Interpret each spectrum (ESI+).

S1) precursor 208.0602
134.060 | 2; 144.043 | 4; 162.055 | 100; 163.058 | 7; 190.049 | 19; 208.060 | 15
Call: The ion is C10H10NO4+. Confidence 1.00. Elutes at 1.6 min.
Peak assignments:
  144.043 C9H6NO+
  162.055 C9H8NO2+
  190.049 C10H8NO3+
  208.060 C10H10NO4+ (precursor)

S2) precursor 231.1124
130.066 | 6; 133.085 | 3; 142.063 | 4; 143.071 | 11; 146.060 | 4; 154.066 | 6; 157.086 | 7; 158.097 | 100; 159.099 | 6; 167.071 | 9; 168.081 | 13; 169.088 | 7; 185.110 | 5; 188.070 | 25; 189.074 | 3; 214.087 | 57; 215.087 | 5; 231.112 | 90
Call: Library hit: Tetrahydroharman-3-carboxylic acid; C13H14N2O2; [M+H]+; CC1NC(C(=O)O)Cc2c1[nH]c1ccccc21. Compound class: Alkaloids and derivatives > Harmala alkaloids. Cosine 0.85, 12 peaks. Elutes at 1.8 min.
Peak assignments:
  130.066 C9H8N+ indolylmethyl (quinolinium)
  143.071 C10H9N+•
  146.060 C9H8NO+
  158.097 C11H12N+
  168.081 C12H10N+
  188.070 C11H10NO2+
  214.087 C13H12NO2+
  231.112 C13H15N2O2+ (precursor)

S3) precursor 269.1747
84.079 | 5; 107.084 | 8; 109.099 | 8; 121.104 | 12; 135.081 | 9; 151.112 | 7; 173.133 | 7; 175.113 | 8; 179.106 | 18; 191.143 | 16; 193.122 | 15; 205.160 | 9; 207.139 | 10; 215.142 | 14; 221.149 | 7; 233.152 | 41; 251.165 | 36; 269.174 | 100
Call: Formula only (level 4): C15H24O4, [M+H]+. Elutes at 2.4 min.
Peak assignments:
  107.084 C8H11+
  135.081 C9H11O+
  151.112 C10H15O+
  173.133 C13H17+
  179.106 C11H15O2+
  191.143 C13H19O+
  193.122 C12H17O2+
  207.139 C13H19O2+
  215.142 C15H19O+
  233.152 C15H21O2+
  251.165 C15H23O3+
  269.174 C15H25O4+ (precursor)

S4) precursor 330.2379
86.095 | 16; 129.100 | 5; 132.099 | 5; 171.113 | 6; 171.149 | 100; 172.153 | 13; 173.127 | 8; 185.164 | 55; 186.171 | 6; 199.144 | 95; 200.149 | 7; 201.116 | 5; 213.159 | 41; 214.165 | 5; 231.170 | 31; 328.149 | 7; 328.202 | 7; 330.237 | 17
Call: Ion C16H32N3O4+, likely [M+H]+ of C16H31N3O4; structure open. Confidence 0.96. Elutes at 2.4 min.
Peak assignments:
  86.095 C5H12N+
  171.113 C8H15N2O2+
  171.149 C9H19N2O+
  173.127 C8H17N2O2+
  185.164 C10H21N2O+
  199.144 C10H19N2O2+
  213.159 C11H21N2O2+
  231.170 C11H23N2O3+
  330.237 C16H32N3O4+ (precursor)
Ranked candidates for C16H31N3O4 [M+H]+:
  0.08 Leu-Val-Val, CC(C)CC(N)C(=O)NC(C(=O)NC(C(=O)O)C(C)C)C(C)C
  0.04 Ile-Val-Val, CCC(C)C(N)C(=O)NC(C(=O)NC(C(=O)O)C(C)C)C(C)C
  0.88 none of these

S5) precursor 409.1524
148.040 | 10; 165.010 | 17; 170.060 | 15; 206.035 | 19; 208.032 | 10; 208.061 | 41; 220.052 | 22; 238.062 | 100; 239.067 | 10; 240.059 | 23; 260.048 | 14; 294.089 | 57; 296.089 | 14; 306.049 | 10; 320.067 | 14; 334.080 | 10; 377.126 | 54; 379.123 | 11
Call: Putatively amlodipine (C20H25ClN2O5, [M+H]+): CCOC(=O)C1=C(COCCN)NC(C)=C(C(=O)OC)C1c1ccccc1Cl The isomer CCOC(=O)C1=C(COCCN)N=C(C)C(C(=O)OC)C1c1ccccc1Cl fits about as well. (Pyridines and derivatives). Elutes at 3.1 min.
Peak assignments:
  165.010 C9H6ClO+
  170.060 C11H8NO+
  206.035 C11H9ClNO+
  208.061 C10H10NO4+
  220.052 C12H11ClNO+
  238.062 C12H13ClNO2+
  260.048 C14H11ClNO2+
  294.089 C15H17ClNO3+
  320.067 C16H15ClNO4+
  377.126 C19H22ClN2O4+

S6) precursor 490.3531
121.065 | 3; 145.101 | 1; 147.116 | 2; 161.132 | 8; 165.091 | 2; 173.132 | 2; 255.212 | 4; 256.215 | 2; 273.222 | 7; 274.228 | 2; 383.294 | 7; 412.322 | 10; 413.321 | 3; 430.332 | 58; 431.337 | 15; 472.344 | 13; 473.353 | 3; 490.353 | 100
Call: Ion C29H48NO5+, likely [M+H]+ of C29H47NO5; structure open. Likely class: Steroids and steroid derivatives. Confidence 0.93. Elutes at 3.1 min.
Peak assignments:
  121.065 C8H9O+
  161.132 C12H17+
  273.222 C19H29O+
  383.294 C26H39O2+
  412.322 C27H42NO2+
  430.332 C27H44NO3+
  472.344 C29H46NO4+
  490.353 C29H48NO5+ (precursor)
Ranked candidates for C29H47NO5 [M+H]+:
  0.15 CC(=O)OC1CC(CO)CNC12OC1CC3C4CCC5CC(O)CCC5(C)C4CCC3(C)C1C2C (in silico)
  0.03 CC(=O)OC1CCC2(C)C(CCC3C2CCC2(C)C3CC3OC4(NCC(CO)CC4O)C(C)C32)C1 (in silico)
  0.82 none of these

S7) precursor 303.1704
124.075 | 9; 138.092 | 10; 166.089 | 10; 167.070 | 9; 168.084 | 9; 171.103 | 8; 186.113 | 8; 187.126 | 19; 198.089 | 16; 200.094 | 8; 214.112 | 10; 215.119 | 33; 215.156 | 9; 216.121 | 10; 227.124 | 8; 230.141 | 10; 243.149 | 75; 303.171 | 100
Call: Ion C17H23N2O3+, likely [M+H]+ of C17H22N2O3; structure open. Confidence 0.90. Elutes at 3.2 min.
Peak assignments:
  124.075 C7H10NO+
  138.092 C8H12NO+
  167.070 C9H11O3+
  171.103 C12H13N+•
  186.113 C9H16NO3+
  200.094 C12H12N2O+•
  215.119 C13H15N2O+
  230.141 C14H18N2O+•
  243.149 C15H19N2O+
  303.171 C17H23N2O3+ (precursor)

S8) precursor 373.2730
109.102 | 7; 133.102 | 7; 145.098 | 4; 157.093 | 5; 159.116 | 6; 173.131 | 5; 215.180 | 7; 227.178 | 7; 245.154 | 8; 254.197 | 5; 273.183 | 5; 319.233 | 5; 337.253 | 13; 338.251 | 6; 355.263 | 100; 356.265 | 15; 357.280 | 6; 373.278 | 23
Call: The ion is C24H37O3+. Likely class: Steroids and steroid derivatives. Confidence 0.98. Elutes at 3.5 min.
Peak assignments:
  109.102 C8H13+
  133.102 C10H13+
  159.116 C12H15+
  173.131 C13H17+
  215.180 C16H23+
  227.178 C17H23+
  245.154 C16H21O2+
  273.183 C18H25O2+
  337.253 C24H33O+
  355.263 C24H35O2+

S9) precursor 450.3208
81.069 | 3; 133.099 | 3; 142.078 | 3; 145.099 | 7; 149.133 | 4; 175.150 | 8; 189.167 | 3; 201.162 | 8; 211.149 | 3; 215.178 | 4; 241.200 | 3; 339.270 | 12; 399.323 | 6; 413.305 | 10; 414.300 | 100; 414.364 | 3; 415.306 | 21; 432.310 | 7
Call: Glycoursodeoxycholic acid, CC(CCC(=O)NCC(=O)O)C1CCC2C3C(O)CC4CC(O)CCC4(C)C3CCC12C or a close isomer (C26H43NO5, [M+H]+). Likely class: Steroids and steroid derivatives. Confidence 0.92. Elutes at 3.6 min.
Peak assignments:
  149.133 C11H17+
  201.162 C15H21+
  215.178 C16H23+
  414.300 C26H40NO3+
  432.310 C26H42NO4+

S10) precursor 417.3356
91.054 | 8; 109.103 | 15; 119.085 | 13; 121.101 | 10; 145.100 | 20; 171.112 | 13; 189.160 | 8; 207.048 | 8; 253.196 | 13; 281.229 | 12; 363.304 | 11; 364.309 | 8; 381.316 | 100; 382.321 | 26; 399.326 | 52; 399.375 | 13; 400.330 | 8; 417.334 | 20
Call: The ion is C27H45O3+. Likely class: Steroids and steroid derivatives. Confidence 1.00. Elutes at 3.6 min.
Peak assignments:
  91.054 C7H7+
  119.085 C9H11+
  121.101 C9H13+
  145.100 C11H13+
  363.304 C27H39+
  381.316 C27H41O+
  399.326 C27H43O2+
  417.334 C27H45O3+ (precursor)

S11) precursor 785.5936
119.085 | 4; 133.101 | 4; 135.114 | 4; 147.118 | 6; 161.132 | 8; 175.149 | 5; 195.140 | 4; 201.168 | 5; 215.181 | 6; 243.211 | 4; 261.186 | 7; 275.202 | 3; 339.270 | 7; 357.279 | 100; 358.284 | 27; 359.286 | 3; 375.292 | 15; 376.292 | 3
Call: The ion is C48H81O8+. Likely class: Steroids and steroid derivatives. Confidence 1.00. Elutes at 3.9 min.
Peak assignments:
  133.101 C10H13+
  161.132 C12H17+
  175.149 C13H19+
  243.211 C18H27+
  339.270 C24H35O+
  357.279 C24H37O2+
Ranked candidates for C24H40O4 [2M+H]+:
  0.30 ChenoDeoxyCholic acid, CC(CCC(=O)O)C1CCC2C3C(O)CC4CC(O)CCC4(C)C3CCC12C
  0.06 Hyodeoxycholic acid, CC(CCC(=O)O)C1CCC2C3CC(O)C4CC(O)CCC4(C)C3CCC12C
  0.64 none of these

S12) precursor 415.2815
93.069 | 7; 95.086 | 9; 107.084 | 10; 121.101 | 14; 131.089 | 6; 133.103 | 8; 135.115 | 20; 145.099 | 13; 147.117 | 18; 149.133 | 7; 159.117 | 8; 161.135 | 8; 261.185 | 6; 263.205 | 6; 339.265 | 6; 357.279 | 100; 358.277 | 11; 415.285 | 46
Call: The ion is C24H40NaO4+. Likely class: Steroids and steroid derivatives. Confidence 1.00. Elutes at 3.9 min.
Peak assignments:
  93.069 C7H9+
  95.086 C7H11+
  121.101 C9H13+
  147.117 C11H15+
  149.133 C11H17+
  159.117 C12H15+
  261.185 C17H25O2+
  357.279 C24H37O2+
  415.285 C24H40NaO4+ (precursor)

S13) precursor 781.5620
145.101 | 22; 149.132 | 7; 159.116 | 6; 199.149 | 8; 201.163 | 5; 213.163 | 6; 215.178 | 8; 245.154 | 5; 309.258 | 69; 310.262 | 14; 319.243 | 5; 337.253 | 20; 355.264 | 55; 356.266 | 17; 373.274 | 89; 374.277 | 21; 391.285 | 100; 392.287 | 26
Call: The ion is C48H77O8+. Likely class: Steroids and steroid derivatives. Confidence 1.00. Elutes at 3.9 min.
Peak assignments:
  145.101 C11H13+
  149.132 C11H17+
  159.116 C12H15+
  201.163 C15H21+
  213.163 C16H21+
  215.178 C16H23+
  245.154 C16H21O2+
  309.258 C23H33+
  319.243 C24H31+
  337.253 C24H33O+
  355.264 C24H35O2+
  373.274 C24H37O3+
  391.285 C24H39O4+

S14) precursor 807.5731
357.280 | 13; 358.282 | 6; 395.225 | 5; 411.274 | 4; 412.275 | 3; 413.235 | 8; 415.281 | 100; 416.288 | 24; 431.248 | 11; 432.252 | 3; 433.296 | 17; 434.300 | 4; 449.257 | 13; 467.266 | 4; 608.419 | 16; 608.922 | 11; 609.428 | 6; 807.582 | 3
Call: The ion is C48H80NaO8+. Likely class: Steroids and steroid derivatives. Confidence 1.00. Elutes at 4.2 min.
Peak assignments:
  357.280 C24H37O2+
  411.274 C23H39O6+
  433.296 C26H41O5+
  609.428 C33H62NaO8+
  807.582 C48H80NaO8+ (precursor)

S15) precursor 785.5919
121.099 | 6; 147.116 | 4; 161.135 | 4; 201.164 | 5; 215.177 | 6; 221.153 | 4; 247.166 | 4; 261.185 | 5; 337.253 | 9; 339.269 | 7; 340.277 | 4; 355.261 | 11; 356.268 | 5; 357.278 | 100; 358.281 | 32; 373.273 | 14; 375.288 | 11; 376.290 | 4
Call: The ion is C48H81O8+. Likely class: Steroids and steroid derivatives. Confidence 1.00. Elutes at 4.3 min.
Peak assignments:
  147.116 C11H15+
  201.164 C15H21+
  261.185 C17H25O2+
  337.253 C24H33O+
  339.269 C24H35O+
  355.261 C24H35O2+
  357.278 C24H37O2+
  373.273 C24H37O3+
  375.288 C24H39O3+
Ranked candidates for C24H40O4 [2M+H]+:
  0.30 Deoxycholic acid, CC(CCC(=O)O)C1CCC2C3CCC4CC(O)CCC4(C)C3CC(O)C12C
  0.13 ChenoDeoxyCholic acid, CC(CCC(=O)O)C1CCC2C3C(O)CC4CC(O)CCC4(C)C3CCC12C
  0.05 Hyodeoxycholic acid, CC(CCC(=O)O)C1CCC2C3CC(O)C4CC(O)CCC4(C)C3CCC12C
  0.04 CC(CCC(=O)O)C1CCC2C3CCC4CC(O)CCC4(C)C3C(O)CC12C
  0.03 1beta,3alpha-Dihydroxy-5beta-cholan-24-oic Acid, CC(CCC(=O)O)C1CCC2C3CCC4CC(O)CC(O)C4(C)C3CCC12C
  0.45 none of these

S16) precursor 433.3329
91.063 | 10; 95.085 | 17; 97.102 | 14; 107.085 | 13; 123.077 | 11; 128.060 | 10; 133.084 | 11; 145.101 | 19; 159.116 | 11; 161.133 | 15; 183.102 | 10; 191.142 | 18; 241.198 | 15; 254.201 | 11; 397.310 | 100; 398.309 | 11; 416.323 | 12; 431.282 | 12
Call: The ion is C27H45O4+. Likely class: Steroids and steroid derivatives. Confidence 0.91. Elutes at 4.3 min.
Peak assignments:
  95.085 C7H11+
  97.102 C7H13+
  107.085 C8H11+
  145.101 C11H13+
  159.116 C12H15+
  161.133 C12H17+
  183.102 C10H15O3+
  191.142 C13H19O+
  254.201 C19H26+•
  397.310 C27H41O2+

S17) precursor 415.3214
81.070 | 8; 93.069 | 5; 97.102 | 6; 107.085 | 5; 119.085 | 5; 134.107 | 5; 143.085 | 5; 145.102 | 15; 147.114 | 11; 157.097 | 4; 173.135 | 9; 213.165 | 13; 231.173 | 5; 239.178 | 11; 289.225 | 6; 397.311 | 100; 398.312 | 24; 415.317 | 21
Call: The ion is C27H43O3+. Likely class: Steroids and steroid derivatives. Confidence 0.99. Elutes at 4.4 min.
Peak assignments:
  81.070 C6H9+
  93.069 C7H9+
  97.102 C7H13+
  107.085 C8H11+
  119.085 C9H11+
  143.085 C11H11+
  145.102 C11H13+
  231.173 C16H23O+
  239.178 C18H23+
  397.311 C27H41O2+
  415.317 C27H43O3+ (precursor)

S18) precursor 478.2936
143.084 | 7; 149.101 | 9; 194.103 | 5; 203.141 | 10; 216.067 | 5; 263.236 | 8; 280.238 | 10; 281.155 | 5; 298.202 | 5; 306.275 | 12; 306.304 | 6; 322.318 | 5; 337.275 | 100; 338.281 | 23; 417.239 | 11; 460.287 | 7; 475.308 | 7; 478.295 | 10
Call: lysophosphatidylethanolamine; LPE 18:2; C23H44NO7P; [M+H]+. Elutes at 4.5 min.
Peak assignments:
  263.236 C18H31O+
  298.202 C16H28NO4+
  337.275 C21H37O3+
  417.239 C21H38O6P+
  478.295 C23H45NO7P+ (precursor)

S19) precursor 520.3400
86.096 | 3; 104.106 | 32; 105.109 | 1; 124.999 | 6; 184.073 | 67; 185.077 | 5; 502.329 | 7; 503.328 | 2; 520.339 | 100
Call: LPC 18:2, C26H50NO7P, [M+H]+; lysophosphatidylcholine by its class-specific fragments. Elutes at 4.6 min.
Peak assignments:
  86.096 C5H12N+
  104.106 C5H14NO+
  124.999 C2H6O4P+
  184.073 C5H15NO4P+
  502.329 C26H49NO6P+
  520.339 C26H51NO7P+ (precursor)

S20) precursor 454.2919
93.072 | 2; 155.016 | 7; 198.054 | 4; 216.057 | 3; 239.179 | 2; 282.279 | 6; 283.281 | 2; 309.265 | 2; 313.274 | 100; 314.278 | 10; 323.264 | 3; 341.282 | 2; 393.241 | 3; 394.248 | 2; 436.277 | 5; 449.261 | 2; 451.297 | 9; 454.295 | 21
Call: LPE 16:0, C21H44NO7P, [M+H]+; lysophosphatidylethanolamine by its class-specific fragments. Elutes at 4.8 min.
Peak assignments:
  282.279 C18H36NO+
  313.274 C19H37O3+
  454.295 C21H45NO7P+ (precursor)

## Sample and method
Sample origin: Homo sapiens
Acquired on: maXis
Sample metadata: clinical group: liver cirrhosis; material: feces; extract: methanol-water (1:1); method: reverse phase C18, ESI positive, maXis II
Data set: twin study
